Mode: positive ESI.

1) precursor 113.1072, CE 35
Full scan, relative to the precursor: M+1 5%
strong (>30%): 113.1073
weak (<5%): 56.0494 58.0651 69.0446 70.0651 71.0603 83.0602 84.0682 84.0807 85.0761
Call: C6H12N2, [M+H]+: 1,4-Diazabicyclo[2.2.2]octane or an isomer (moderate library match). C1CN2CCN1CC2. (Organoheterocyclic compounds > Diazinanes). tR 362 s.
Peak assignments: 56.0494: C3H6N+ (loss of C3H7N); 58.0651: C3H8N+ (loss of C3H5N); 70.0651: C4H8N+ (loss of C2H5N); 84.0807: C5H10N+ (loss of CH3N); 113.1073: precursor

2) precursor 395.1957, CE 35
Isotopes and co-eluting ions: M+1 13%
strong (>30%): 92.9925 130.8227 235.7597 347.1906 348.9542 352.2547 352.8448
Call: Unknown. tR 361 s.

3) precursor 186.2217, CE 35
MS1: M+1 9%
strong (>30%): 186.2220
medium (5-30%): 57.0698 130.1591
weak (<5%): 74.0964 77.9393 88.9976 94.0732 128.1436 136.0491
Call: Ion formula C12H28N+; adduct and structure open. Class: Organonitrogen compounds. tR 367 s.
Peak assignments: 57.0698: C4H9+; 74.0964: C4H12N+; 128.1436: C8H18N+ (loss of C4H10); 130.1591: C8H20N+ (loss of C4H8); 186.2220: precursor

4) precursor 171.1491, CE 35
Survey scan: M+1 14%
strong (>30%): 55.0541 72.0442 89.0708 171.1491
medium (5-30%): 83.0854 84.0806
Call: Ion C9H19N2O+, likely [M+H]+ of C9H18N2O; structure open. tR 360 s.
Peak assignments: 55.0541: C4H7+; 72.0442: C3H6NO+ (loss of C6H13N); 83.0854: C6H11+ (loss of C3H8N2O); 84.0806: C5H10N+ (loss of C4H9NO); 89.0708: C3H9N2O+ (loss of C6H10); 171.1491: precursor

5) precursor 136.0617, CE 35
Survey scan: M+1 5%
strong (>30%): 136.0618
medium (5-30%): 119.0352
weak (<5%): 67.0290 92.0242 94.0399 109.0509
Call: Level 2: Adenine | C5H5N5 | [M+H]+ | c1(N)ncnc2[nH]cnc12. (Organoheterocyclic compounds / Imidazopyrimidines). tR 364 s.
Peak assignments: 67.0290: C3H3N2+ (loss of C2H3N3); 92.0242: C4H2N3+ (loss of CH4N2); 94.0399: C4H4N3+ (loss of CH2N2); 109.0509: C4H5N4+ (loss of HCN); 119.0352: C5H3N4+ (loss of NH3); 136.0618: precursor

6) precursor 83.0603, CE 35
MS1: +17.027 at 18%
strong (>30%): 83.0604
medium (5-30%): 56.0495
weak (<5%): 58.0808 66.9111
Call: Ion C4H7N2+, likely [M+H]+ of C4H6N2; structure open. tR 365 s.
Chance of each structure for C4H6N2 [M+H]+: 0.41 Fomepizole, Cc1cn[nH]c1; 0.14 1-Methylimidazole, Cn1ccnc1; 0.05 4-methylimidazole, Cc1cnc[nH]1; 0.40 not listed
Peak assignments: 56.0495: C3H6N+ (loss of HCN); 83.0604: precursor

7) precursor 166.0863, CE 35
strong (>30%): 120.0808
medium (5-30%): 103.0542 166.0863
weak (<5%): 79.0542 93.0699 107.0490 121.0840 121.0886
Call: [M+H]+, C9H11NO2, NC(Cc1ccccc1)C(=O)O, Phenylalanine [level 2]. Compound class: Organic acids and derivatives > Carboxylic acids and derivatives. tR 358 s.
Peak assignments: 79.0542: C6H7+ (loss of C3H5NO2); 93.0699: C7H9+ (loss of C2H3NO2); 103.0542: C8H7+ (loss of CH5NO2); 107.0490: C7H7O+ (loss of C2H5NO); 120.0808: C8H10N+ (loss of CH2O2); 166.0863: precursor

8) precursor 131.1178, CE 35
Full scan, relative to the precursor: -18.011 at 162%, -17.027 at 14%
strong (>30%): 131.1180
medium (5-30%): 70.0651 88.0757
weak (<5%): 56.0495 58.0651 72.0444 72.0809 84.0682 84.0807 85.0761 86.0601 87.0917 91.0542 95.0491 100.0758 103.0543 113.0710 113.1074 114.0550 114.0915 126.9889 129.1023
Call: Tentative: 1-Piperazineethanol (C6H14N2O, [M+H]+), OCCN1CCNCC1, or a close isomer. tR 362 s.
Peak assignments: 56.0495: C3H6N+ (loss of C3H9NO); 58.0651: C3H8N+ (loss of C3H7NO); 70.0651: C4H8N+ (loss of C2H7NO); 84.0807: C5H10N+ (loss of CH5NO); 88.0757: C4H10NO+ (loss of C2H5N); 113.1074: C6H13N2+ (loss of H2O); 131.1180: precursor

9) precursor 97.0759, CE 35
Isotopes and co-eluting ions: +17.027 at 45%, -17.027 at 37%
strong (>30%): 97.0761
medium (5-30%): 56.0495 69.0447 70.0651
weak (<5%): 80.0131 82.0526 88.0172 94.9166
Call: Ion formula C5H9N2+; adduct and structure open. tR 360 s.
Peak assignments: 56.0495: C3H6N+ (loss of C2H3N); 69.0447: C3H5N2+ (loss of C2H4); 70.0651: C4H8N+ (loss of HCN); 97.0761: precursor

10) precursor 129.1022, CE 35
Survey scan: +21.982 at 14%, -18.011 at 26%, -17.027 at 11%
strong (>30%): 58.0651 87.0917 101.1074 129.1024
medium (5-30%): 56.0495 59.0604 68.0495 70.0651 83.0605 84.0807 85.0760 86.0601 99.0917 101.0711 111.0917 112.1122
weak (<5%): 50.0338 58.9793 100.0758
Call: Ion C6H13N2O+, likely [M+H]+ of C6H12N2O; structure open. tR 361 s.
Chance of each structure for C6H12N2O [M+H]+: 0.35 4-methylpiperazine-1-carbaldehyde, CN1CCN(C=O)CC1; 0.04 1-Acetylpiperazine, CC(=O)N1CCNCC1; 0.61 not listed
Peak assignments: 56.0495: C3H6N+ (loss of C3H7NO); 58.0651: C3H8N+ (loss of C3H5NO); 59.0604: C2H7N2+ (loss of C4H6O); 68.0495: C4H6N+ (loss of C2H7NO); 70.0651: C4H8N+ (loss of C2H5NO); 83.0605: C4H7N2+ (loss of C2H6O); 84.0807: C5H10N+ (loss of CH3NO); 85.0760: C4H9N2+ (loss of C2H4O); 86.0601: C4H8NO+ (loss of C2H5N); 87.0917: C4H11N2+ (loss of C2H2O); 99.0917: C5H11N2+ (loss of CH2O); 100.0758: C5H10NO+ (loss of CH3N); 101.0711: C4H9N2O+ (loss of C2H4); 101.1074: C5H13N2+ (loss of CO); 111.0917: C6H11N2+ (loss of H2O); 129.1024: precursor

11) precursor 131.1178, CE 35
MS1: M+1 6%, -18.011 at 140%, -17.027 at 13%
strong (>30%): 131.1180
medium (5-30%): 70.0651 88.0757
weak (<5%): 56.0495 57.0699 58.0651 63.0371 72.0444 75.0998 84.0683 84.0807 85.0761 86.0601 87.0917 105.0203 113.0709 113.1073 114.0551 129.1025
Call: Formula C6H14N2O, ion [M+H]+. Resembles 1-Piperazineethanol (N1(CCO)CCNCC1) but not peak for peak; possibly an isomer. tR 358 s.
Peak assignments: 56.0495: C3H6N+ (loss of C3H9NO); 58.0651: C3H8N+ (loss of C3H7NO); 70.0651: C4H8N+ (loss of C2H7NO); 84.0807: C5H10N+ (loss of CH5NO); 88.0757: C4H10NO+ (loss of C2H5N); 113.1073: C6H13N2+ (loss of H2O); 131.1180: precursor

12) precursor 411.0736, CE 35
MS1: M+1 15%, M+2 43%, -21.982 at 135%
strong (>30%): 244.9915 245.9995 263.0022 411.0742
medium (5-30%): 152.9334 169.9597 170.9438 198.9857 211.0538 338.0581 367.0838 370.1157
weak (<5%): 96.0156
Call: Not annotated. tR 363 s.

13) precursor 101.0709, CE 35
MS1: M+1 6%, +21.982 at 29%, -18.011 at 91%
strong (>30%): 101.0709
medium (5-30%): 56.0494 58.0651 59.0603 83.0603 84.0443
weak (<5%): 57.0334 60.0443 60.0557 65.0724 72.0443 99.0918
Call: Ion C4H9N2O+, likely [M+H]+ of C4H8N2O; structure open. tR 359 s.
Peak assignments: 56.0494: C3H6N+ (loss of CH3NO); 57.0334: C3H5O+ (loss of CH4N2); 58.0651: C3H8N+ (loss of HNCO); 59.0603: C2H7N2+ (loss of C2H2O); 60.0443: C2H6NO+ (loss of C2H3N); 72.0443: C3H6NO+ (loss of CH3N); 83.0603: C4H7N2+ (loss of H2O); 84.0443: C4H6NO+ (loss of NH3); 101.0709: precursor

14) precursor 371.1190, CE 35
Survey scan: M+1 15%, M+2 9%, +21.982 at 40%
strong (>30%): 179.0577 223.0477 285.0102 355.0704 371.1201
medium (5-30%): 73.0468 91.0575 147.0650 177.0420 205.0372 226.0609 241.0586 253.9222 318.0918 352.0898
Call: Not annotated. tR 362 s.

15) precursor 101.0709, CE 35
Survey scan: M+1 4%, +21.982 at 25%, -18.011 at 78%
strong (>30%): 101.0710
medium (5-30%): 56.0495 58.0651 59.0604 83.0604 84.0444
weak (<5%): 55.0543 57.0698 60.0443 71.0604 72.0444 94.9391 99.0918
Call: Ion C4H9N2O+, likely [M+H]+ of C4H8N2O; structure open. tR 364 s.
Peak assignments: 56.0495: C3H6N+ (loss of CH3NO); 58.0651: C3H8N+ (loss of HNCO); 59.0604: C2H7N2+ (loss of C2H2O); 60.0443: C2H6NO+ (loss of C2H3N); 72.0444: C3H6NO+ (loss of CH3N); 83.0604: C4H7N2+ (loss of H2O); 84.0444: C4H6NO+ (loss of NH3); 101.0710: precursor

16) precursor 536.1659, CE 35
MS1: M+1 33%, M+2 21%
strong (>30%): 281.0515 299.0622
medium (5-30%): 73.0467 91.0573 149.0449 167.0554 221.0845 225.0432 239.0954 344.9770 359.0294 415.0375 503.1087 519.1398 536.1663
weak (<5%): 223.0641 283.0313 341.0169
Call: Unassigned. tR 361 s.

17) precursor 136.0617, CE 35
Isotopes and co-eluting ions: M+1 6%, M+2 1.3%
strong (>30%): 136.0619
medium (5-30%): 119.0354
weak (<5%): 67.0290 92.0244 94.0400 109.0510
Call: Adenine, C5H5N5, [M+H]+, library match (level 2). SMILES Nc1ncnc2[nH]cnc12. (Imidazopyrimidines). tR 359 s.
Peak assignments: 67.0290: C3H3N2+ (loss of C2H3N3); 92.0244: C4H2N3+ (loss of CH4N2); 94.0400: C4H4N3+ (loss of CH2N2); 109.0510: C4H5N4+ (loss of HCN); 119.0354: C5H3N4+ (loss of NH3); 136.0619: precursor

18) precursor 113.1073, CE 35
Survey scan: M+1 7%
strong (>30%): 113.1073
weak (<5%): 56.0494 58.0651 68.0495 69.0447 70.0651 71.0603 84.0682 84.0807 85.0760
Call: [M+H]+ of C6H12N2. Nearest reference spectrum 1,4-Diazabicyclo[2.2.2]octane, C1CN2CCN1CC2; the fit is partial, so an isomer is as likely. (Organoheterocyclic compounds / Diazinanes). tR 367 s.
Peak assignments: 56.0494: C3H6N+ (loss of C3H7N); 58.0651: C3H8N+ (loss of C3H5N); 70.0651: C4H8N+ (loss of C2H5N); 84.0807: C5H10N+ (loss of CH3N); 113.1073: precursor

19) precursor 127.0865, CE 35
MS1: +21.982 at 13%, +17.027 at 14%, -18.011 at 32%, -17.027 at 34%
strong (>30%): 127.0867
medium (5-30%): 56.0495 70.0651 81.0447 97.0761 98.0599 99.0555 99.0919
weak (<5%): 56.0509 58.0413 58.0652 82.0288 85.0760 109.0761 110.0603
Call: Ion formula C6H11N2O+; adduct and structure open. tR 359 s.
Peak assignments: 56.0495: C3H6N+ (loss of C3H5NO); 58.0652: C3H8N+ (loss of C3H3NO); 70.0651: C4H8N+ (loss of C2H3NO); 81.0447: C4H5N2+ (loss of C2H6O); 82.0288: C4H4NO+ (loss of C2H7N); 85.0760: C4H9N2+ (loss of C2H2O); 97.0761: C5H9N2+ (loss of CH2O); 98.0599: C5H8NO+ (loss of CH3N); 99.0555: C4H7N2O+ (loss of C2H4); 99.0919: C5H11N2+ (loss of CO); 109.0761: C6H9N2+ (loss of H2O); 110.0603: C6H8NO+ (loss of NH3); 127.0867: precursor

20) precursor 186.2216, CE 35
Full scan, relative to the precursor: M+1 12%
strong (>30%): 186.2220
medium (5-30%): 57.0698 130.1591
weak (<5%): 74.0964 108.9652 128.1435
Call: Ion formula C12H28N+; adduct and structure open. Class: Organonitrogen compounds. tR 362 s.
Peak assignments: 57.0698: C4H9+; 74.0964: C4H12N+; 128.1435: C8H18N+ (loss of C4H10); 130.1591: C8H20N+ (loss of C4H8); 186.2220: precursor

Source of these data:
Species: Homo sapiens
Instrument: Thermo Orbitrap Fusion Lumos Tribrid
Clinical group: leukemia
Material: pre-infusion CD19 CAR-T cells
Method: HILIC positive mode
Sample: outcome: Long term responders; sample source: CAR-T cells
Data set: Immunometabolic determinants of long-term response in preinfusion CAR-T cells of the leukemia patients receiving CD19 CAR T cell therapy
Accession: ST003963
